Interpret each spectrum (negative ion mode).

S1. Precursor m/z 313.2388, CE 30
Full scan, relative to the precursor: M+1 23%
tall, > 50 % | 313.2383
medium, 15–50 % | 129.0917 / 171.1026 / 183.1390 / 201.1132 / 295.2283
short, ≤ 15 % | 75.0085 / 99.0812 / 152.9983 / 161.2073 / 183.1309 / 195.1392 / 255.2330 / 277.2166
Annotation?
Ion C18H33O4-, likely [M-H]- of C18H34O4; structure open. Likely class: Fatty Acyls. Estimated probability 0.96. Observed at 218 s.
Annotated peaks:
  m/z 313.2383 C18H33O4- (precursor)
  m/z 295.2283 C18H31O3- loss of H2O
  m/z 277.2166 C18H29O2- loss of 2 H2O
  m/z 255.2330 C16H31O2- loss of C2H2O2
  m/z 201.1132 C10H17O4-
  m/z 195.1392 C12H19O2-
  m/z 183.1390 C11H19O2-
  m/z 171.1026 C9H15O3-
  m/z 129.0917 C7H13O2-
  m/z 99.0812 C6H11O-
  m/z 75.0085 C2H3O3-

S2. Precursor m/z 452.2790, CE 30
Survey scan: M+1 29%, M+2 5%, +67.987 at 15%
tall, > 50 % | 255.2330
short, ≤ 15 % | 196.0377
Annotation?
Level 3: LPE 16:0 | C21H44NO7P | [M-H]-. Observed at 219 s.
Annotated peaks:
  m/z 255.2330 C16H31O2-
  m/z 196.0377 C5H11NO5P-

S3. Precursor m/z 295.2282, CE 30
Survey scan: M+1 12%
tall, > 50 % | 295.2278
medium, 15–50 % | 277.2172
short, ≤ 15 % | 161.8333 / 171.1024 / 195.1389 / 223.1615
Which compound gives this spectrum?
Composition C18H31O3-; not identified further. Likely class: Fatty Acyls. Estimated probability 1.00. Observed at 220 s.
Annotated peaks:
  m/z 295.2278 C18H31O3- (precursor)
  m/z 277.2172 C18H29O2- loss of H2O
  m/z 195.1389 C12H19O2-
  m/z 171.1024 C9H15O3-

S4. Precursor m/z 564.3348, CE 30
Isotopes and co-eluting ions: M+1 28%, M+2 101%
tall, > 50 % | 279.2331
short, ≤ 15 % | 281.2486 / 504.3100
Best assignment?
[M+HCOO]- of LPC 18:2, C26H50NO7P (rule-based lipid annotation). Observed at 220 s.
Annotated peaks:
  m/z 504.3100 C25H47NO7P- loss of C2H4O2
  m/z 281.2486 C18H33O2-
  m/z 279.2331 C18H31O2-

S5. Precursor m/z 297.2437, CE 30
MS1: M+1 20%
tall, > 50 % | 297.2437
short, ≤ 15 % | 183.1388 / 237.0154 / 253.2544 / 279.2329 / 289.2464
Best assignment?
Composition C18H33O3-; not identified further. Likely class: Fatty Acyls. Estimated probability 1.00. Observed at 221 s.
Annotated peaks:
  m/z 297.2437 C18H33O3- (precursor)
  m/z 279.2329 C18H31O2- loss of H2O
  m/z 253.2544 C17H33O- loss of CO2
  m/z 183.1388 C11H19O2-

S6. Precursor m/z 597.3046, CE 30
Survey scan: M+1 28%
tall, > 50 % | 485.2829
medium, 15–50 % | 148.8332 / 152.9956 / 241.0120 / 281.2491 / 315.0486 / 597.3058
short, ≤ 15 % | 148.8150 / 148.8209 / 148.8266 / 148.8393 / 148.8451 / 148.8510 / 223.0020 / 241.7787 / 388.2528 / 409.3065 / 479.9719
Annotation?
[M-H]- of LPI 18:1, C27H51O12P (rule-based lipid annotation). Double-bond position and branching are not determined. Observed at 222 s.
Annotated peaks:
  m/z 597.3058 C27H50O12P- (precursor)
  m/z 409.3065 C21H46O5P-
  m/z 315.0486 C9H16O10P-
  m/z 281.2491 C18H33O2-
  m/z 241.0120 C6H10O8P-
  m/z 223.0020 C6H8O7P-
  m/z 152.9956 C3H6O5P-

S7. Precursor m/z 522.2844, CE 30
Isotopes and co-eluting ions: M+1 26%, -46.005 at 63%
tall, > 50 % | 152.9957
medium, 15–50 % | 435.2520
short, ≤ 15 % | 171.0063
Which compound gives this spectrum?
Composition C24H45NO9P-; not identified further. Likely class: Glycerophospholipids. Estimated probability 1.00. Observed at 223 s.
Annotated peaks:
  m/z 435.2520 C21H40O7P- loss of C3H5NO2
  m/z 171.0063 C3H8O6P-
  m/z 152.9957 C3H6O5P-

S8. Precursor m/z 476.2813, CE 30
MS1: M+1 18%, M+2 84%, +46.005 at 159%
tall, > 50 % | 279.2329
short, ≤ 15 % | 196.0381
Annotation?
LPE 18:2, C23H44NO7P, [M-H]-; lysophosphatidylethanolamine by its class-specific fragments. Observed at 223 s.
Annotated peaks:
  m/z 279.2329 C18H31O2-
  m/z 196.0381 C5H11NO5P-

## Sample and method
Sample origin: Helicoverpa armigera
Instrument: Thermo Fusion Tribrid Orbitrap
Material: whole larvae
Method: negative mode
Time: late response (48 h)
Treatment: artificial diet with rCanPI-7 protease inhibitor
Medium: artificial diet
Sample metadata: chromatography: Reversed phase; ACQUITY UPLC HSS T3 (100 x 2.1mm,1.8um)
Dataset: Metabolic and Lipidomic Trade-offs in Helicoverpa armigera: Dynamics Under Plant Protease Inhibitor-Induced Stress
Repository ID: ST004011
